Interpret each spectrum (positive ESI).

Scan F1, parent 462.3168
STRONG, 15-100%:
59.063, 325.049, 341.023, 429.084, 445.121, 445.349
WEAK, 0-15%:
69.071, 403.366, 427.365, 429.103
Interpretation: Unknown. Retention 253 s.

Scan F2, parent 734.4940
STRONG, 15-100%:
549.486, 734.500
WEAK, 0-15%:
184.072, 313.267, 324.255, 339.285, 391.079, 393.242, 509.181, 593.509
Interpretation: phosphatidylserine; PS 32:1; C38H72NO10P; [M+H]+. Retention 308 s.

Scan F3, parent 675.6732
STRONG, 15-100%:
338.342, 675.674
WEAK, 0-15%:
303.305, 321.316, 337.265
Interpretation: Ion formula C44H87N2O2+; adduct and structure open. Likely class: Fatty Acyls. (p = 0.98). Retention 274 s.

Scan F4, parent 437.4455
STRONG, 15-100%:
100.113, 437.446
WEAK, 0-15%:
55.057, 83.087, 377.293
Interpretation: C28H57N2O+; most likely C28H56N2O as [M+H]+. No structure assigned. (p = 0.94). Retention 275 s.

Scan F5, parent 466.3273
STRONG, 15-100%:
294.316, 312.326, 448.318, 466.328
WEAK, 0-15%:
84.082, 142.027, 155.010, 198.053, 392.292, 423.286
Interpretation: C23H49NO6P+; most likely C23H48NO6P as [M+H]+. No structure assigned. Likely class: Glycerophospholipids. (p = 0.98). Retention 175 s.

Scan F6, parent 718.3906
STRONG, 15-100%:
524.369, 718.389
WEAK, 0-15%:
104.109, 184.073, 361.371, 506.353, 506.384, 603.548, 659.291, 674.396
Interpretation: No confident match or formula. Retention 156 s.

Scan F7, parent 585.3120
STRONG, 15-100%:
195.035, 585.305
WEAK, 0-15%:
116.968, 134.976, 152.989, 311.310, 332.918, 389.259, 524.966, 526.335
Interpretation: No annotation. Retention 254 s.

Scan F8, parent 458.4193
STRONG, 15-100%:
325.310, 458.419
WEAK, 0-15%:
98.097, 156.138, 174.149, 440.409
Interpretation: C27H56NO4+; most likely C27H55NO4 as [M+H]+. No structure assigned. Likely class: Fatty Acyls. (p = 0.94). Retention 314 s.
Structure candidates for C27H55NO4 [M+H]+, most likely first: CCCCCCCCCCCCCCCCCC(=O)OC(C)CN(CC(C)O)CC(C)O (in silico), p=10%; none of these, p=90%

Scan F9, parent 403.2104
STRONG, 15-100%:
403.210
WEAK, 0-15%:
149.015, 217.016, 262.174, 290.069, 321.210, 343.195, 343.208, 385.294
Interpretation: No confident match or formula. Retention 152 s.

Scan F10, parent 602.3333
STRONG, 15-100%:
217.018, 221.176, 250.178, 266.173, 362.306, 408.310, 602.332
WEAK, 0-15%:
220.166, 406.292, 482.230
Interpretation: No confident match or formula. Retention 191 s.

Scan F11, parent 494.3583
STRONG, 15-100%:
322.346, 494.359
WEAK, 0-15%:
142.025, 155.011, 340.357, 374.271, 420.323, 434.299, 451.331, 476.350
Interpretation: Lipid LPE O-20:1 (C25H52NO6P, [M+H]+); chains and positions are not fixed. (p = 0.90). Retention 237 s.

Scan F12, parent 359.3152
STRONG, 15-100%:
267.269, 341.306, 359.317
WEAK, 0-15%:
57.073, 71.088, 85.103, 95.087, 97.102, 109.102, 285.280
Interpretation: Tentative: MG 18:0 (C21H42O4, [M+H]+). The spectrum gives chain length, not branching or attachment site. (monoacylglycerol). Retention 229 s.

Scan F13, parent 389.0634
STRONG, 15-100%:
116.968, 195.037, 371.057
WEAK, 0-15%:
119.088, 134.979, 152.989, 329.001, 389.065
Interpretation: No annotation. Retention 204 s.

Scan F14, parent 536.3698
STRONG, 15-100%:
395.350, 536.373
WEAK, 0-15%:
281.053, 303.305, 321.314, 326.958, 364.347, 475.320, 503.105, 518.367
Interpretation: Level 3: LPE 22:1 | C27H54NO7P | [M+H]+. The chain is known only by its carbons and double bonds. Retention 220 s.

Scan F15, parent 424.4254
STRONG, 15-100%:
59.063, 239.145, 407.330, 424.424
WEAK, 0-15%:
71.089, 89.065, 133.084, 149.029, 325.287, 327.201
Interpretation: Unassigned. Retention 314 s.

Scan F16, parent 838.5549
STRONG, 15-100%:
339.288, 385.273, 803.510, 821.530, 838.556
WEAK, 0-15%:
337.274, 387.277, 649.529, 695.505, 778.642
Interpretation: Tentative composition C46H81NO10P+. Retention 307 s.

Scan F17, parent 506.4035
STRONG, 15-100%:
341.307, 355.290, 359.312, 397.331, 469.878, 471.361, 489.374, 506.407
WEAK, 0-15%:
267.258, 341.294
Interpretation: Unassigned. Retention 224 s.

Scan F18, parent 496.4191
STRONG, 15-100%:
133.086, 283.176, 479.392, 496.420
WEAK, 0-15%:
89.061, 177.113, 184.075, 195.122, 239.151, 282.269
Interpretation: C26H58NO7+; most likely C26H54O7 as [M+NH4]+. No structure assigned. Likely class: Organooxygen compounds. (p = 0.99). Retention 155 s.
Structure candidates for C26H54O7 [M+NH4]+, most likely first: 3,6,9,12,15,18-Hexaoxadotriacontan-1-ol, CCCCCCCCCCCCCCOCCOCCOCCOCCOCCOCCO, p=30%; CCCCCCCCCCCCC(C)OCCOCCOCCOCCOCCOCCO (in silico), p=7%; none of these, p=63%

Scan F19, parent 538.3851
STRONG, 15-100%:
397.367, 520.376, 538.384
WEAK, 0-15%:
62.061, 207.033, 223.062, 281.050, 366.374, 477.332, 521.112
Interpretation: lysophosphatidylethanolamine; LPE 22:0; C27H56NO7P; [M+H]+. The spectrum gives chain length, not branching or attachment site. Retention 269 s.

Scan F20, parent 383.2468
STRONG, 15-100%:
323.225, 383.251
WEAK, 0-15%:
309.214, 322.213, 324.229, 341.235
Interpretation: No annotation. Retention 195 s.

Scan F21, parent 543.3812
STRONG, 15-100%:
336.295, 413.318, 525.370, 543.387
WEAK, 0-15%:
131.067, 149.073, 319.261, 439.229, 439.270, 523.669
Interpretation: C29H55N2O5S+; most likely C29H54N2O5S as [M+H]+. No structure assigned. Likely class: Fatty Acyls. (p = 0.94). Retention 204 s.
Structure candidates for C29H54N2O5S [M+H]+, most likely first: CCCCCCCCC=CCCCCCCCC(=O)SCCNC(=O)CCNC(=O)C(O)C(C)(C)CO (in silico), p=17%; none of these, p=83%

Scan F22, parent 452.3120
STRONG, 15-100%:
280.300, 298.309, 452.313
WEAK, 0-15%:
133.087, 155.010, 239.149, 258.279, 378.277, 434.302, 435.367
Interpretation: Lipid LPE O-17:1 (C22H46NO6P, [M+H]+); chains and positions are not fixed. (p = 0.94). Retention 147 s.

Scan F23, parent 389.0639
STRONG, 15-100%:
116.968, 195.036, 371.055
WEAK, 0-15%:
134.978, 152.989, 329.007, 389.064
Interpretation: No confident match or formula. Retention 177 s.

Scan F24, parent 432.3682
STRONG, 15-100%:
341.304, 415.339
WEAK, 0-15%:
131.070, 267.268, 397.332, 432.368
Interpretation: C24H50NO5+; most likely C24H46O5 as [M+NH4]+. No structure assigned. (p = 0.99). Retention 266 s.

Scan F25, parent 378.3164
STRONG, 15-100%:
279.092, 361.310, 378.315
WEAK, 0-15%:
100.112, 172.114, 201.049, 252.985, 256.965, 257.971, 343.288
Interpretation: Unassigned. Retention 321 s.

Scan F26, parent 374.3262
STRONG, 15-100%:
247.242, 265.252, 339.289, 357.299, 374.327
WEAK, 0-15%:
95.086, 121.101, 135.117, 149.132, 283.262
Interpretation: Lipid MG 18:1 (C21H40O4, [M+NH4]+); chains and positions are not fixed. (p = 0.91). Retention 191 s.

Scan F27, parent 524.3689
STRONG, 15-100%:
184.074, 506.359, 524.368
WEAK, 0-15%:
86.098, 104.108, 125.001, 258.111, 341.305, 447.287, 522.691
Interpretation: lysophosphatidylcholine; LPC 18:0; C26H54NO7P; [M+H]+. Retention 152 s.

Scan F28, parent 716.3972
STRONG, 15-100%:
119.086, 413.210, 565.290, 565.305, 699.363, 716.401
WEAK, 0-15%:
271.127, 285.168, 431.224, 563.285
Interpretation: No confident match or formula. Retention 258 s.

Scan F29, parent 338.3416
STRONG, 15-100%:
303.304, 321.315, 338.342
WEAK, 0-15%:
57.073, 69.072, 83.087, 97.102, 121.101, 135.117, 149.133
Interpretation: Ion formula C22H44NO+; adduct and structure open. Likely class: Fatty Acyls. (p = 1.00). Retention 272 s.

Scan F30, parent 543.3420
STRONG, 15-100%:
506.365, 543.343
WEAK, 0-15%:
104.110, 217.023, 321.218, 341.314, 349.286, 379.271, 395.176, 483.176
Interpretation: Unassigned. Retention 155 s.

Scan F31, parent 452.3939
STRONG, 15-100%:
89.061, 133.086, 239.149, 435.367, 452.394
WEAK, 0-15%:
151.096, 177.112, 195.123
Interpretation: C24H54NO6+; most likely C24H50O6 as [M+NH4]+. No structure assigned. Likely class: Organooxygen compounds. (p = 0.98). Retention 160 s.
Structure candidates for C24H50O6 [M+NH4]+, most likely first: CCCCCCCCCCCCCCOCCOCCOCCOCCOCCO, p=43%; CCCCCCCCCCCCC(C)OCCOCCOCCOCCOCCO (in silico), p=5%; none of these, p=52%

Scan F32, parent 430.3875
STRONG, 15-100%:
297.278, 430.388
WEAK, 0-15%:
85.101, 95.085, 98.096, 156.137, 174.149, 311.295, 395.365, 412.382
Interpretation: C25H52NO4+; most likely C25H51NO4 as [M+H]+. No structure assigned. Likely class: Fatty Acyls. (p = 0.96). Retention 258 s.
Structure candidates for C25H51NO4 [M+H]+, most likely first: CCCCCCCCCCCCCCCC(=O)OC(C)CN(CC(C)O)CC(C)O (in silico), p=17%; none of these, p=83%

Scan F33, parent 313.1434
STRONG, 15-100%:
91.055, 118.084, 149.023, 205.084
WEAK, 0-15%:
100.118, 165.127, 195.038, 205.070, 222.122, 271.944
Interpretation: Unknown. Retention 205 s.

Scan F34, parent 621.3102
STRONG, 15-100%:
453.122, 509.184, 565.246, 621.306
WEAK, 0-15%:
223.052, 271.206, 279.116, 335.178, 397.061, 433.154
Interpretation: C33H51O7P2+; most likely C33H50O7P2 as [M+H]+. No structure assigned. Likely class: Benzene and substituted derivatives. (p = 0.95). Retention 288 s.
Structure candidates for C33H50O7P2 [M+H]+, most likely first: CC(C)(C)c1ccc(OP2OCC3(CO2)COP(=O)(Oc2ccc(C(C)(C)C)cc2C(C)(C)C)OC3)c(C(C)(C)C)c1, p=30%; CC(C)(C)c1ccc(OP2(=O)OCC3(CO2)COP(=O)(c2ccc(C(C)(C)C)cc2C(C)(C)C)OC3)c(C(C)(C)C)c1 (in silico), p=4%; none of these, p=66%

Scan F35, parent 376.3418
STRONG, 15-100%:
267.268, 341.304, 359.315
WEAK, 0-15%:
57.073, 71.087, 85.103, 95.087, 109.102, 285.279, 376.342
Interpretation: C21H46NO4+; most likely C21H42O4 as [M+NH4]+. No structure assigned. Likely class: Glycerolipids. (p = 1.00). Retention 220 s.

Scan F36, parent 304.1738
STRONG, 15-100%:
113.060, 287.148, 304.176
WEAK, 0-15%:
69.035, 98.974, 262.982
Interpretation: Ion formula C14H26NO6+; adduct and structure open. Likely class: Carboxylic acids and derivatives. (p = 1.00). Retention 247 s.

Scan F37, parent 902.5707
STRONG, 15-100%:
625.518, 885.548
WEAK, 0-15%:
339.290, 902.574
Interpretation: C47H85NO13P+; most likely C47H81O13P as [M+NH4]+. No structure assigned. Likely class: Glycerophospholipids. (p = 1.00). Retention 319 s.

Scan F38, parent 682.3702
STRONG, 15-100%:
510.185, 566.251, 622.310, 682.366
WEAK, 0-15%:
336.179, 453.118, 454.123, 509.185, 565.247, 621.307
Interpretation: Unknown. Retention 291 s.

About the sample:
Organism: Mus musculus
Sample metadata: material: sciatic nerve; treatment: control diet; genotype: ob/+ heterozygote; strain: BTBR; time: 36 weeks of age; method: QTOF positive mode
Title: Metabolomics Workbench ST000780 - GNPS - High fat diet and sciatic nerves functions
